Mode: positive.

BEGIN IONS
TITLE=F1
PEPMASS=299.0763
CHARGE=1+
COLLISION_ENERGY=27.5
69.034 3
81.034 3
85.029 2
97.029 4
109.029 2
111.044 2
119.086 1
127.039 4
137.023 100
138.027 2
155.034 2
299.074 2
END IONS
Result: The ion is C13H15O8+.
Annotated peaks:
97.029 C5H5O2+
137.023 C7H5O3+ loss of C6H10O5
299.074 C13H15O8+ (precursor)

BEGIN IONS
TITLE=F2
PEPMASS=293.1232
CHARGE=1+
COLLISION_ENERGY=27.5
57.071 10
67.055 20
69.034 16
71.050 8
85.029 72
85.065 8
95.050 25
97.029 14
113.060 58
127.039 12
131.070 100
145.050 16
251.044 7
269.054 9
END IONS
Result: Likely formula C12H20O8 ([M+H]+, ion C12H21O8+).
Ranked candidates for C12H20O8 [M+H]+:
CC1(C)COC(=O)C1OC1OC(CO)C(O)C(O)C1O 20%
other 80%
Annotated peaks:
57.071 C4H9+
67.055 C5H7+
69.034 C4H5O+
71.050 C4H7O+
85.029 C4H5O2+
85.065 C5H9O+
95.050 C6H7O+ loss of C6H14O7
97.029 C5H5O2+ loss of C7H16O6
113.060 C6H9O2+ loss of C6H12O6
127.039 C6H7O3+ loss of C6H14O5
131.070 C6H11O3+ loss of C6H10O5
145.050 C6H9O4+ loss of C6H12O4

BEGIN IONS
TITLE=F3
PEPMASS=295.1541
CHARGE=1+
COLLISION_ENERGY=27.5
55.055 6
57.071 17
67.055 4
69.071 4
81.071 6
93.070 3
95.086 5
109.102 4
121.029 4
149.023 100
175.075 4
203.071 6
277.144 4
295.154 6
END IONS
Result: Likely formula C16H22O5 ([M+H]+, ion C16H23O5+). Likely class: Benzene and substituted derivatives.
Annotated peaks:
55.055 C4H7+
57.071 C4H9+
67.055 C5H7+
69.071 C5H9+
81.071 C6H9+
95.086 C7H11+
109.102 C8H13+ loss of C8H10O5
121.029 C7H5O2+ loss of C9H18O3
149.023 C8H5O3+ loss of C8H18O2
295.154 C16H23O5+ (precursor)

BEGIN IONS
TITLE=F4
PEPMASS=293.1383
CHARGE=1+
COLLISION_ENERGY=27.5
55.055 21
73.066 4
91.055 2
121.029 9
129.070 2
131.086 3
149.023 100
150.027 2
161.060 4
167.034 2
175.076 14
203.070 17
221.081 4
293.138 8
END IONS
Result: The ion is C16H21O5+. Likely class: Benzene and substituted derivatives.
Annotated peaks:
55.055 C4H7+
73.066 C4H9O+
121.029 C7H5O2+ loss of C9H16O3
149.023 C8H5O3+ loss of C8H16O2
175.076 C11H11O2+ loss of C5H10O3
203.070 C12H11O3+ loss of C4H10O2
221.081 C12H13O4+ loss of C4H8O
293.138 C16H21O5+ (precursor)

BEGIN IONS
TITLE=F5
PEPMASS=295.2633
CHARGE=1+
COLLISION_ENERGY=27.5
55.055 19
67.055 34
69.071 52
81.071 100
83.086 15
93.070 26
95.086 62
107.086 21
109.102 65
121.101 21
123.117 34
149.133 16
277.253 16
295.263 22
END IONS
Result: The ion is C19H35O2+. Likely class: Fatty Acyls.
Annotated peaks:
55.055 C4H7+
67.055 C5H7+
69.071 C5H9+
81.071 C6H9+
83.086 C6H11+
93.070 C7H9+
95.086 C7H11+
107.086 C8H11+ loss of C11H24O2
109.102 C8H13+ loss of C11H22O2
121.101 C9H13+ loss of C10H22O2
123.117 C9H15+ loss of C10H20O2
149.133 C11H17+ loss of C8H18O2
277.253 C19H33O+ loss of H2O
295.263 C19H35O2+ (precursor)

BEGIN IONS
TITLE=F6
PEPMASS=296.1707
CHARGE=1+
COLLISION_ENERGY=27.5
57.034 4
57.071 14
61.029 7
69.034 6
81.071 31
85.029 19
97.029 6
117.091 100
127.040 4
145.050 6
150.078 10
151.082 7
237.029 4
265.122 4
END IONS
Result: Likely formula C12H22O7 ([M+NH4]+, ion C12H26NO7+).
Ranked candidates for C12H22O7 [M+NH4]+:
OCC1OC(OCCC2CCCO2)C(O)C(O)C1O 16%
CCCC(=O)CCOC1OC(CO)C(O)C(O)C1O (in silico) 5%
other 79%
Annotated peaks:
57.071 C4H9+
61.029 C2H5O2+
69.034 C4H5O+
81.071 C6H9+
85.029 C4H5O2+
97.029 C5H5O2+ loss of C7H21NO5
117.091 C6H13O2+ loss of C6H13NO5
127.040 C6H7O3+ loss of C6H19NO4
145.050 C6H9O4+ loss of C6H17NO3

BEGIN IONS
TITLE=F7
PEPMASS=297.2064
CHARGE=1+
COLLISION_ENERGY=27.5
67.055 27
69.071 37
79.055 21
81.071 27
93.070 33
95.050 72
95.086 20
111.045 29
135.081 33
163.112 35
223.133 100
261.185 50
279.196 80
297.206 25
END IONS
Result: The ion is C17H29O4+.
Annotated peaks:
67.055 C5H7+
69.071 C5H9+
79.055 C6H7+
81.071 C6H9+
93.070 C7H9+
95.050 C6H7O+
95.086 C7H11+
111.045 C6H7O2+ loss of C11H22O2
135.081 C9H11O+ loss of C8H18O3
163.112 C11H15O+ loss of C6H14O3
223.133 C13H19O3+ loss of C4H10O
261.185 C17H25O2+ loss of 2 H2O
279.196 C17H27O3+ loss of H2O
297.206 C17H29O4+ (precursor)

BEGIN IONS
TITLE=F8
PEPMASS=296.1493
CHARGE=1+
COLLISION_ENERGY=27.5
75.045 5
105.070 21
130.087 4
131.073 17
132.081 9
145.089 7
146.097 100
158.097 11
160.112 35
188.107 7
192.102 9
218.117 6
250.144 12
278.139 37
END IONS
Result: Likely formula C15H21NO5 ([M+H]+, ion C15H22NO5+).
Ranked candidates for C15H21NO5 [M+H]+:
COCC(=O)N(c1c(C)cccc1CO)C(C)C(=O)OC 49%
other 51%
Annotated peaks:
75.045 C3H7O2+
105.070 C8H9+ loss of C7H13NO5
130.087 C6H12NO2+ loss of C9H10O3
131.073 C9H9N+•
132.081 C9H10N+ loss of C6H12O5
146.097 C10H12N+ loss of C5H10O5
158.097 C11H12N+ loss of C4H10O5
160.112 C11H14N+ loss of C4H8O5
188.107 C12H14NO+ loss of C3H8O4
192.102 C11H14NO2+ loss of C4H8O3
218.117 C13H16NO2+ loss of C2H6O3
250.144 C14H20NO3+ loss of CH2O2
278.139 C15H20NO4+ loss of H2O

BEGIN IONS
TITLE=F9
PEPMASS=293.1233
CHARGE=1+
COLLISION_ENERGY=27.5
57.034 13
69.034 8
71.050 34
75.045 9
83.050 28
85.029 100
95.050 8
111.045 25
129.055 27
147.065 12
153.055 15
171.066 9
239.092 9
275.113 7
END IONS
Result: The ion is C12H21O8+.
Annotated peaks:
57.034 C3H5O+
69.034 C4H5O+
71.050 C4H7O+
75.045 C3H7O2+
83.050 C5H7O+
85.029 C4H5O2+
95.050 C6H7O+ loss of C6H14O7
111.045 C6H7O2+ loss of C6H14O6
129.055 C6H9O3+ loss of C6H12O5
147.065 C6H11O4+ loss of C6H10O4
153.055 C8H9O3+ loss of C4H12O5
171.066 C8H11O4+ loss of C4H10O4
239.092 C12H15O5+ loss of 3 H2O
275.113 C12H19O7+ loss of H2O

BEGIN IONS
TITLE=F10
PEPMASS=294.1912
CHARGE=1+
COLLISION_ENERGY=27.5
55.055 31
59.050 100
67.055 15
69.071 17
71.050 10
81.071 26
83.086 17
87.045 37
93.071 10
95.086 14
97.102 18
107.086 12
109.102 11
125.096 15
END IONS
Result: Likely formula C13H24O6 ([M+NH4]+, ion C13H28NO6+).
Annotated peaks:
55.055 C4H7+
59.050 C3H7O+
67.055 C5H7+
69.071 C5H9+
71.050 C4H7O+
81.071 C6H9+
83.086 C6H11+
87.045 C4H7O2+
93.071 C7H9+
95.086 C7H11+ loss of C6H17NO6
97.102 C7H13+ loss of C6H15NO6
107.086 C8H11+ loss of C5H17NO6
109.102 C8H13+ loss of C5H15NO6
125.096 C8H13O+ loss of C5H15NO5

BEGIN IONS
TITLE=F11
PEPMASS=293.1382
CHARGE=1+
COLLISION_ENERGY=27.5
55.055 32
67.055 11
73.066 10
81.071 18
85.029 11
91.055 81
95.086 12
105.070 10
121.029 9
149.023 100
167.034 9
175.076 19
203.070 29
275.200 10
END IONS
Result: The ion is C16H21O5+.
Annotated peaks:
55.055 C4H7+
67.055 C5H7+
73.066 C4H9O+
81.071 C6H9+
85.029 C4H5O2+
91.055 C7H7+
95.086 C7H11+ loss of C9H10O5
105.070 C8H9+ loss of C8H12O5
121.029 C7H5O2+ loss of C9H16O3
149.023 C8H5O3+ loss of C8H16O2
167.034 C8H7O4+ loss of C8H14O
175.076 C11H11O2+ loss of C5H10O3
203.070 C12H11O3+ loss of C4H10O2

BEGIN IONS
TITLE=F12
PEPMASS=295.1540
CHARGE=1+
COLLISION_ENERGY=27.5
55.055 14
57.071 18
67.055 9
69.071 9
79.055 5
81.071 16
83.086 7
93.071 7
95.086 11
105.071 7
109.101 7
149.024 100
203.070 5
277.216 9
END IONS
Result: Likely formula C16H22O5 ([M+H]+, ion C16H23O5+). Likely class: Benzene and substituted derivatives.
Annotated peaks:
55.055 C4H7+
57.071 C4H9+
67.055 C5H7+
69.071 C5H9+
79.055 C6H7+
81.071 C6H9+
83.086 C6H11+
93.071 C7H9+
95.086 C7H11+
105.071 C8H9+ loss of C8H14O5
109.101 C8H13+ loss of C8H10O5
149.024 C8H5O3+ loss of C8H18O2

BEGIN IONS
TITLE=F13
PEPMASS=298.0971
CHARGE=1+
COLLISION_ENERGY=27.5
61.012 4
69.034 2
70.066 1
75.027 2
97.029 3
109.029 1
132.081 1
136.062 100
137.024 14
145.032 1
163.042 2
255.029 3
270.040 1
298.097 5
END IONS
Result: C11H15N5O3S, seen as [M+H]+. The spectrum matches 5'-methylthioadenosine, CSCC1OC(n2cnc3c(N)ncnc32)C(O)C1O (MSI level 2). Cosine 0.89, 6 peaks.
Annotated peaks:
61.012 C2H5S+
75.027 C3H7S+
97.029 C5H5O2+
136.062 C5H6N5+ protonated adenine
145.032 C6H9O2S+ loss of C5H7N5O
163.042 C6H11O3S+ from *C1OC(CSC)C(O)C1O
298.097 C11H16N5O3S+ (precursor)

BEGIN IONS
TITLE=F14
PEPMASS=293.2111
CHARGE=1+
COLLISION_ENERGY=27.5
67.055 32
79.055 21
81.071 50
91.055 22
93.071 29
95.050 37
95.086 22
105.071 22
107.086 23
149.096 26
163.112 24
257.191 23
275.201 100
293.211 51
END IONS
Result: The ion is C18H29O3+. Likely class: Fatty Acyls.
Annotated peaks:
67.055 C5H7+
79.055 C6H7+
81.071 C6H9+
91.055 C7H7+
93.071 C7H9+
95.050 C6H7O+ loss of C12H22O2
95.086 C7H11+ loss of C11H18O3
105.071 C8H9+ loss of C10H20O3
107.086 C8H11+ loss of C10H18O3
149.096 C10H13O+ loss of C8H16O2
163.112 C11H15O+ loss of C7H14O2
257.191 C18H25O+ loss of 2 H2O
275.201 C18H27O2+ loss of H2O
293.211 C18H29O3+ (precursor)

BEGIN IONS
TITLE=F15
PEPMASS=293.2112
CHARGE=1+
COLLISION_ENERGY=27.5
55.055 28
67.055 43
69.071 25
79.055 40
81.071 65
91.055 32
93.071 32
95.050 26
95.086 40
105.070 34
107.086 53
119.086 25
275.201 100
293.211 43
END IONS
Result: The ion is C18H29O3+. Likely class: Fatty Acyls.
Annotated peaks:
55.055 C4H7+
67.055 C5H7+
69.071 C5H9+
79.055 C6H7+
81.071 C6H9+
91.055 C7H7+
93.071 C7H9+
95.050 C6H7O+ loss of C12H22O2
95.086 C7H11+ loss of C11H18O3
105.070 C8H9+ loss of C10H20O3
107.086 C8H11+ loss of C10H18O3
119.086 C9H11+ loss of C9H18O3
275.201 C18H27O2+ loss of H2O
293.211 C18H29O3+ (precursor)

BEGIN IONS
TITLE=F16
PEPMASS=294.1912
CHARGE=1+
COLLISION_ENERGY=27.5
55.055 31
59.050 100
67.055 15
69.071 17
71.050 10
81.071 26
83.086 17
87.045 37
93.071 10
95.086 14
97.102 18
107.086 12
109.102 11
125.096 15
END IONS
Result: Likely formula C13H24O6 ([M+NH4]+, ion C13H28NO6+).
Annotated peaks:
55.055 C4H7+
59.050 C3H7O+
67.055 C5H7+
69.071 C5H9+
71.050 C4H7O+
81.071 C6H9+
83.086 C6H11+
87.045 C4H7O2+
93.071 C7H9+
95.086 C7H11+ loss of C6H17NO6
97.102 C7H13+ loss of C6H15NO6
107.086 C8H11+ loss of C5H17NO6
109.102 C8H13+ loss of C5H15NO6
125.096 C8H13O+ loss of C5H15NO5

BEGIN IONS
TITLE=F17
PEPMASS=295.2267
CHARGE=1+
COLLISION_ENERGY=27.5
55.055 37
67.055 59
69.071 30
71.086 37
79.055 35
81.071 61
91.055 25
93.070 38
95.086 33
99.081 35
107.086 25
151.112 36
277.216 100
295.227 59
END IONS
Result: The ion is C18H31O3+.
Annotated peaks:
55.055 C4H7+
67.055 C5H7+
69.071 C5H9+
71.086 C5H11+
79.055 C6H7+
81.071 C6H9+
91.055 C7H7+
93.070 C7H9+
95.086 C7H11+
99.081 C6H11O+ loss of C12H20O2
107.086 C8H11+ loss of C10H20O3
151.112 C10H15O+ loss of C8H16O2
277.216 C18H29O2+ loss of H2O
295.227 C18H31O3+ (precursor)

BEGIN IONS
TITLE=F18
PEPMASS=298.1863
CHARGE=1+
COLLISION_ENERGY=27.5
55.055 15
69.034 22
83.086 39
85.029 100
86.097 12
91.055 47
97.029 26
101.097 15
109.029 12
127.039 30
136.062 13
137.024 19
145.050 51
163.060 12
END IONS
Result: Likely formula C12H24O7 ([M+NH4]+, ion C12H28NO7+).
Annotated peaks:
55.055 C4H7+
69.034 C4H5O+
83.086 C6H11+
85.029 C4H5O2+
91.055 C7H7+
97.029 C5H5O2+
101.097 C6H13O+ loss of C6H15NO6
109.029 C6H5O2+ loss of C6H23NO5
127.039 C6H7O3+ loss of C6H21NO4
137.024 C7H5O3+ loss of C5H23NO4
145.050 C6H9O4+ loss of C6H19NO3
163.060 C6H11O5+ loss of C6H17NO2

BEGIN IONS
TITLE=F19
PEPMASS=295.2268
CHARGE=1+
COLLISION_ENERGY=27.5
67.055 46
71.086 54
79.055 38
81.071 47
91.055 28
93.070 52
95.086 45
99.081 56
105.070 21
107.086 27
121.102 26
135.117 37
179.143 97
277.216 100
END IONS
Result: Likely formula C18H30O3 ([M+H]+, ion C18H31O3+).
Annotated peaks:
67.055 C5H7+
71.086 C5H11+
79.055 C6H7+
81.071 C6H9+
91.055 C7H7+
93.070 C7H9+
95.086 C7H11+
99.081 C6H11O+ loss of C12H20O2
105.070 C8H9+ loss of C10H22O3
107.086 C8H11+ loss of C10H20O3
121.102 C9H13+ loss of C9H18O3
135.117 C10H15+ loss of C8H16O3
179.143 C12H19O+ loss of C6H12O2
277.216 C18H29O2+ loss of H2O

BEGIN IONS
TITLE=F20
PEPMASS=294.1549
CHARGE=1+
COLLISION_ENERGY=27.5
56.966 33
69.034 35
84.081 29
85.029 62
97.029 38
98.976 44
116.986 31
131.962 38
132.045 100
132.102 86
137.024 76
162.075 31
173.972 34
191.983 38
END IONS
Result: The ion is C12H24NO7+.
Annotated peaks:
69.034 C4H5O+
84.081 C5H10N+
85.029 C4H5O2+
97.029 C5H5O2+ loss of C7H19NO5
132.045 C8H6NO+ loss of C4H18O6
132.102 C6H14NO2+ loss of C6H10O5
137.024 C7H5O3+ loss of C5H19NO4

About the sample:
Species named by the depositors: Macadamia ternifolia
MS platform: Q Exactive
Study: Reference metabolome of Macadamia ternifolia, several tissues, redundant spectra removed
